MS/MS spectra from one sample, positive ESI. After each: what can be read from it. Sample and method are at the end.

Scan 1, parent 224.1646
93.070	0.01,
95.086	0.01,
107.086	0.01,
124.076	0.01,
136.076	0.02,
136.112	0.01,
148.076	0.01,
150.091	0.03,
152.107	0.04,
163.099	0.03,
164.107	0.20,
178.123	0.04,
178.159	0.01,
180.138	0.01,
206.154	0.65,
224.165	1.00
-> Peaks explained: 206.154 C13H20NO+, 164.107 C10H14NO+. Ion C13H22NO2+, likely [M+H]+ of C13H21NO2; structure open. Confidence 0.86. tR 7.8 min.

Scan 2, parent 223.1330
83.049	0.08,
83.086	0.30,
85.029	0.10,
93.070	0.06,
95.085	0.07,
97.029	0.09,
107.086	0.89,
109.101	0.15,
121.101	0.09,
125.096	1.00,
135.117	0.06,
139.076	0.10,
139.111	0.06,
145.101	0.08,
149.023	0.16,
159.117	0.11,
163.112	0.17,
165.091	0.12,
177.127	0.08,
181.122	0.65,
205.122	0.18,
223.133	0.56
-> Peaks explained: 205.122 C13H17O2+, 181.122 C11H17O2+, 163.112 C11H15O+, 125.096 C8H13O+, 107.086 C8H11+, 83.086 C6H11+. Ion formula C13H19O3+; adduct and structure open. Confidence 1.00. tR 7.9 min.

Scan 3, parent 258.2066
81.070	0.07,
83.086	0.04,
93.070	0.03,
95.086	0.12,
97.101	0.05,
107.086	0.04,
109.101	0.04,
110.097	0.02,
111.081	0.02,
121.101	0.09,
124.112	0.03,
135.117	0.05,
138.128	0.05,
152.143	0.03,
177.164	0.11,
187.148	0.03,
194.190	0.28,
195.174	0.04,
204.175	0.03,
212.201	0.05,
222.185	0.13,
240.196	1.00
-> Assigned ions: 240.196 C14H26NO2+, 222.185 C14H24NO+, 194.190 C13H24N+, 177.164 C13H21+, 121.101 C9H13+, 95.086 C7H11+. Ion C14H28NO3+, likely [M+H]+ of C14H27NO3; structure open. Confidence 1.00. tR 7.9 min.
Candidates for C14H27NO3 [M+H]+, with the chance of each: 14-amino-14-oxotetradecanoic acid, NC(=O)CCCCCCCCCCCCC(=O)O (in silico): 12% | 14-amino-7-oxotetradecanoic acid, NCCCCCCCC(=O)CCCCCC(=O)O: 6% | other: 82%

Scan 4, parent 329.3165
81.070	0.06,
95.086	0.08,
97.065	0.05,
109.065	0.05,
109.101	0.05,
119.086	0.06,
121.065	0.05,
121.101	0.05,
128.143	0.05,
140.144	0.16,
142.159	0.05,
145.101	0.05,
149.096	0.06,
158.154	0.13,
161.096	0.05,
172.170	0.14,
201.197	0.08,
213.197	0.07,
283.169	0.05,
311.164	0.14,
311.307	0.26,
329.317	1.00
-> Assigned ions: 311.307 C19H39N2O+, 201.197 C11H25N2O+, 172.170 C10H22NO+, 158.154 C9H20NO+, 140.144 C9H18N+, 95.086 C7H11+. Ion C19H41N2O2+, likely [M+H]+ of C19H40N2O2; structure open. Confidence 0.86. tR 8.0 min.

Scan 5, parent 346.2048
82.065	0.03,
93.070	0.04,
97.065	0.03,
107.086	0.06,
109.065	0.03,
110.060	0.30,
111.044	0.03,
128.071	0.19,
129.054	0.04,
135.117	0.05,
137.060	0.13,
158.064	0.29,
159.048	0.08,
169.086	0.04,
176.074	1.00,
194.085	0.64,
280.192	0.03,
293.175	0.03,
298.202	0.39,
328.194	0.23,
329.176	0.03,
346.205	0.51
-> Fragments: 194.085 C7H16NO3S+, 176.074 C7H14NO2S+. Tentative composition C17H32NO4S+. Confidence 0.87. tR 8.0 min.

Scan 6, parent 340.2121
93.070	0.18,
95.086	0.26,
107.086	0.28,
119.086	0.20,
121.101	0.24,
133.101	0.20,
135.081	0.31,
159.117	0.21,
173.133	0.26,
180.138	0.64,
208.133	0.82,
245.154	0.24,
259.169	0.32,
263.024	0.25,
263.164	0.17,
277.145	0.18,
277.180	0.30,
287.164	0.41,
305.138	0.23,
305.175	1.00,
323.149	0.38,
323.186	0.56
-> Main product ions: 323.186 C18H27O5+, 305.175 C18H25O4+, 287.164 C18H23O3+, 259.169 C17H23O2+, 208.133 C12H18NO2+, 180.138 C11H18NO+. Ion formula C18H30NO5+; adduct and structure open. Confidence 1.00. tR 8.0 min.

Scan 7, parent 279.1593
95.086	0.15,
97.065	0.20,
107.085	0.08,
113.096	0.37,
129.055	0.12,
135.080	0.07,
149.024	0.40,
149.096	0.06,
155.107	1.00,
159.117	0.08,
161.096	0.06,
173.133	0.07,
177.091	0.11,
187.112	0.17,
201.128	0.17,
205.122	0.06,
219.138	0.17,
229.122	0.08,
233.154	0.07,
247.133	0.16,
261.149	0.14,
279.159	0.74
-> Main product ions: 155.107 C9H15O2+, 149.024 C8H5O3+, 113.096 C7H13O+, 97.065 C6H9O+. Ion formula C16H23O4+; adduct and structure open. Confidence 1.00. tR 8.1 min.

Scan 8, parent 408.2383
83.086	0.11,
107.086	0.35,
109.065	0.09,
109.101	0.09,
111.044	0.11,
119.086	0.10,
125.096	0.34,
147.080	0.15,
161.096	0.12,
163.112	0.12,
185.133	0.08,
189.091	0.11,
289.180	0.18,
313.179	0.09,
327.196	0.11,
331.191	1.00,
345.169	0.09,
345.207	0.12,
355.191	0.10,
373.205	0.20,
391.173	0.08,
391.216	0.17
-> Assigned ions: 345.207 C21H29O4+, 331.191 C20H27O4+, 289.180 C18H25O3+, 147.080 C10H11O+, 125.096 C8H13O+, 107.086 C8H11+. Ion C22H34NO6+, likely [M+NH4]+ of C22H30O6; structure open. Confidence 0.97. tR 8.1 min.

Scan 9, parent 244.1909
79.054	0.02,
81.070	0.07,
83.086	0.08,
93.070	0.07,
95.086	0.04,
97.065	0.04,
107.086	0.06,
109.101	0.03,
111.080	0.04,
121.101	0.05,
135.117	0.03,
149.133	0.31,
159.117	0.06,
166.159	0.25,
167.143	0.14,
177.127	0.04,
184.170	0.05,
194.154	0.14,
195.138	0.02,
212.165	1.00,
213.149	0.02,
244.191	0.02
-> Fragments: 212.165 C12H22NO2+, 149.133 C11H17+. Ion C13H26NO3+, likely [M+H]+ of C13H25NO3; structure open. Class: Fatty Acyls. Confidence 1.00. tR 8.1 min.

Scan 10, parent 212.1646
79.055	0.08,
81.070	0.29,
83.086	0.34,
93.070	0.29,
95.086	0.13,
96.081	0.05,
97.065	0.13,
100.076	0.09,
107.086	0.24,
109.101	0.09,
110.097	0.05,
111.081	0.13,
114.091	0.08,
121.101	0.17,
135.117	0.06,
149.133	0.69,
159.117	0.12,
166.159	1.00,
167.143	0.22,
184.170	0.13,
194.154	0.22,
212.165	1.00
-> Fragments: 166.159 C11H20N+, 149.133 C11H17+, 83.086 C6H11+, 81.070 C6H9+. Ion formula C12H22NO2+; adduct and structure open. Confidence 1.00. tR 8.1 min.

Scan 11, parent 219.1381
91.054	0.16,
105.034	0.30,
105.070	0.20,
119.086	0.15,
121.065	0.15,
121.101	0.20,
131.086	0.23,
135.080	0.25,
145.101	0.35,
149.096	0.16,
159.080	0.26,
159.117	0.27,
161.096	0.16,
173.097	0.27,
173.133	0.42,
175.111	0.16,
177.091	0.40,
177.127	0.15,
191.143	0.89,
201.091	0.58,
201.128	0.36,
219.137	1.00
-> Assigned ions: 201.128 C14H17O+, 191.143 C13H19O+, 177.091 C11H13O2+, 173.133 C13H17+. Ion formula C14H19O2+; adduct and structure open. Confidence 0.99. tR 8.1 min.

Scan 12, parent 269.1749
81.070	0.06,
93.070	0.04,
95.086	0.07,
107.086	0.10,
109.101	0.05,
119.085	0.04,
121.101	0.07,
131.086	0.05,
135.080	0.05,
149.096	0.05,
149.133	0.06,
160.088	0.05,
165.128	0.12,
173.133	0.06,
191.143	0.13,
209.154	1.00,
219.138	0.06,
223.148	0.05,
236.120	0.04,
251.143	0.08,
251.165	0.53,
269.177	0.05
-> Assigned ions: 251.165 C15H23O3+, 209.154 C13H21O2+, 191.143 C13H19O+, 165.128 C11H17O+. Ion C15H25O4+, likely [M+H]+ of C15H24O4; structure open. Confidence 0.91. tR 8.1 min.

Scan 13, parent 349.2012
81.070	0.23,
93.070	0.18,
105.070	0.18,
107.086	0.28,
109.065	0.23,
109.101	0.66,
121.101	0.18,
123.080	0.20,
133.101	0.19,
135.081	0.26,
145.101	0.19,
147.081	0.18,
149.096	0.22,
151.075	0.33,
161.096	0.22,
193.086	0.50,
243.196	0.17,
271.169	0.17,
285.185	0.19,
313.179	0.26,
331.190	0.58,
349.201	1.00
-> Peaks explained: 331.190 C20H27O4+, 193.086 C11H13O3+, 109.101 C8H13+. Ion formula C20H29O5+; adduct and structure open. Confidence 1.00. tR 8.2 min.

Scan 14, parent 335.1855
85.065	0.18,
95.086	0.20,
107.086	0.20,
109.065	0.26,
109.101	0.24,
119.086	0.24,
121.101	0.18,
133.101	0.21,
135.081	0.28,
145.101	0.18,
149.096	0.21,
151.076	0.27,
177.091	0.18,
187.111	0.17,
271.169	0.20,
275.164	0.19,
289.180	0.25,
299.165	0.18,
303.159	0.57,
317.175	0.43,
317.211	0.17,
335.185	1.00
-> Main product ions: 317.175 C19H25O4+, 303.159 C18H23O4+, 151.076 C9H11O2+, 135.081 C9H11O+. Ion formula C19H27O5+; adduct and structure open. Confidence 1.00. tR 8.2 min.

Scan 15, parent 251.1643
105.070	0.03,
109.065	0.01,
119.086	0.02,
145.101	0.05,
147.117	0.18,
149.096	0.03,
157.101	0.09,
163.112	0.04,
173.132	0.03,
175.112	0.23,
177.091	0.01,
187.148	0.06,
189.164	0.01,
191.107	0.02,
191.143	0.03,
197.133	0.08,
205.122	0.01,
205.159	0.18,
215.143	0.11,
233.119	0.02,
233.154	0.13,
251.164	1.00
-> Fragment formulas: 233.154 C15H21O2+, 215.143 C15H19O+, 205.159 C14H21O+, 175.112 C12H15O+, 157.101 C12H13+, 147.117 C11H15+. Ion C15H23O3+, likely [M+H]+ of C15H22O3; structure open. Confidence 0.93. tR 8.2 min.

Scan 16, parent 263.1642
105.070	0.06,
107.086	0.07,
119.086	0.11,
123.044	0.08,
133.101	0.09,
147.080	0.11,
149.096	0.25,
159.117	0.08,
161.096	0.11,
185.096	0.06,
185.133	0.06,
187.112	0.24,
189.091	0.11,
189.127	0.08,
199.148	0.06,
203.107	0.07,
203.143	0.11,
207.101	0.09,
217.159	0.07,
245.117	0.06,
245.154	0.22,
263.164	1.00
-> Main product ions: 245.154 C16H21O2+, 187.112 C13H15O+, 149.096 C10H13O+. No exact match. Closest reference: artemisinin, CC1CCC2C(C)C(=O)OC3OC4(C)CCC1C32OO4 ([M+H-H2O]+ 265.1434), shifted by -1.9793 (+CH2 -O). Ion formula C16H23O3+. The scaffold is a hypothesis. tR 8.2 min.

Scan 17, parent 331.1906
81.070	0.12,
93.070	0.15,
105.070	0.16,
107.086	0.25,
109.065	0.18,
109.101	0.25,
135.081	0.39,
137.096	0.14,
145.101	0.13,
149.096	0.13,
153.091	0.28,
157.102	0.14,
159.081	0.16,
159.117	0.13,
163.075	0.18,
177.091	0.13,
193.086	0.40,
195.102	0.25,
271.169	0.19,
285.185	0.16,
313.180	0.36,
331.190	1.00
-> Ion formula C20H27O4+; adduct and structure open. Confidence 1.00. tR 8.3 min.

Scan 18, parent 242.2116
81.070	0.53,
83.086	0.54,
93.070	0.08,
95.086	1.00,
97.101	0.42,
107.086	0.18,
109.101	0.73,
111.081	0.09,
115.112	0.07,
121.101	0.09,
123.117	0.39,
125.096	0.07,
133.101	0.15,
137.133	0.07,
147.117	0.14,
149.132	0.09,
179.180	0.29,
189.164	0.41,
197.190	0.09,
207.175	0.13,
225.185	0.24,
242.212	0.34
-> Main product ions: 109.101 C8H13+, 95.086 C7H11+, 83.086 C6H11+. Ion formula C14H28NO2+; adduct and structure open. Confidence 1.00. tR 8.3 min.

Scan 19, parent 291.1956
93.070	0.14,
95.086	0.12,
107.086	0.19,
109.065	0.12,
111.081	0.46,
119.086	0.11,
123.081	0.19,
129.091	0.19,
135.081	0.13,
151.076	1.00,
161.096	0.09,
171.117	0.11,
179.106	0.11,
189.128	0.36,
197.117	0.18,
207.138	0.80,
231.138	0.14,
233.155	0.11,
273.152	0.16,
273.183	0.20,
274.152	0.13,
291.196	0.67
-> Fragment formulas: 207.138 C13H19O2+, 189.128 C13H17O+, 151.076 C9H11O2+, 111.081 C7H11O+. Ion formula C18H27O3+; adduct and structure open. Confidence 0.99. tR 8.3 min.

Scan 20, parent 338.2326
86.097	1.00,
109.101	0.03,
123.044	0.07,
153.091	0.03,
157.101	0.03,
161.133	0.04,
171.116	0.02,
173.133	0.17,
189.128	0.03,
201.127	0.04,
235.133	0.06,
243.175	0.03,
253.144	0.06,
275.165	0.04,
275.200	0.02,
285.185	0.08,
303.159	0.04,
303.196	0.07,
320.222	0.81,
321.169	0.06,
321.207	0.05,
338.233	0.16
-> Main product ions: 320.222 C19H30NO3+, 303.196 C19H27O3+, 285.185 C19H25O2+, 173.133 C13H17+, 123.044 C7H7O2+, 86.097 C5H12N+. Ion C19H32NO4+, likely [M+H]+ of C19H31NO4; structure open. Confidence 0.82. tR 8.3 min.

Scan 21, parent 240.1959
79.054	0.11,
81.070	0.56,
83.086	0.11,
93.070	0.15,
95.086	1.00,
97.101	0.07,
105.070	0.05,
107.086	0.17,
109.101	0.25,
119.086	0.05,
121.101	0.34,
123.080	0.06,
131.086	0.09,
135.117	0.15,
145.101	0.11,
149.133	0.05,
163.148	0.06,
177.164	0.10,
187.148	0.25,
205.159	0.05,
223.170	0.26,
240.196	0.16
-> Peaks explained: 121.101 C9H13+, 95.086 C7H11+, 81.070 C6H9+. Ion formula C14H26NO2+; adduct and structure open. Confidence 0.99. tR 8.3 min.

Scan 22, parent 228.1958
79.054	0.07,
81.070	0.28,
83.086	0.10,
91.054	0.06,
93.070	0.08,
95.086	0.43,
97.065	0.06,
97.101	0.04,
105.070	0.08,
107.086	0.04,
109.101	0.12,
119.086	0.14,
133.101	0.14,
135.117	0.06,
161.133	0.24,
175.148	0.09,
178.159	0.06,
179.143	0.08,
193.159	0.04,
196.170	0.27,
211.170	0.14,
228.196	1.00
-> Assigned ions: 196.170 C12H22NO+, 95.086 C7H11+, 81.070 C6H9+. Ion formula C13H26NO2+; adduct and structure open. Confidence 1.00. tR 8.4 min.

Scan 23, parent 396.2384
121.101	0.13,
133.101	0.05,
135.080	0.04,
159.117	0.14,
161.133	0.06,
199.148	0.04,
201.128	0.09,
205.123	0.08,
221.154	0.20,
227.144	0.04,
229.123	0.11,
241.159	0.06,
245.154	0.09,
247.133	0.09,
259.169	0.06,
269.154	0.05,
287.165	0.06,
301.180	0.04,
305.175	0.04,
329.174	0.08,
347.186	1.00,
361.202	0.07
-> Fragment formulas: 347.186 C20H27O5+, 221.154 C14H21O2+, 159.117 C12H15+. Ion C21H34NO6+, likely [M+NH4]+ of C21H30O6; structure open. Confidence 0.98. tR 8.5 min.

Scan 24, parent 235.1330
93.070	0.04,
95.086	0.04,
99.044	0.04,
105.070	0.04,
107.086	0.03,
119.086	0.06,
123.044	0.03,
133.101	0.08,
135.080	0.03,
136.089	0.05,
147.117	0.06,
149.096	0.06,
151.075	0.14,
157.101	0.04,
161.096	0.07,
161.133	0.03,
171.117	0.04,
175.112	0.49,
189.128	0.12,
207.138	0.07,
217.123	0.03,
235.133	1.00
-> Main product ions: 189.128 C13H17O+, 175.112 C12H15O+, 151.075 C9H11O2+. Ion formula C14H19O3+; adduct and structure open. Confidence 1.00. tR 8.5 min.

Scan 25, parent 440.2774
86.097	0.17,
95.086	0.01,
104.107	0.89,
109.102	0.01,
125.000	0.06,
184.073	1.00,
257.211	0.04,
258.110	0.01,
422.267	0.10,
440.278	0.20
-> Assigned ions: 184.073 C5H15NO4P+, 104.107 C5H14NO+, 86.097 C5H12N+. LPC 12:0, C20H42NO7P, [M+H]+; lysophosphatidylcholine by its class-specific fragments. tR 8.6 min.

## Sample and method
Source given for the study: Ocean Environmental Samples
MS platform: Q Exactive
Study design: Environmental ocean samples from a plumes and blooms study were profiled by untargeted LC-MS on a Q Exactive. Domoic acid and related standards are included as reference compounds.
Sample: method: Q Exactive LC-MS
Dataset: 220420 PlumesBlooms EnvMetabOrbi
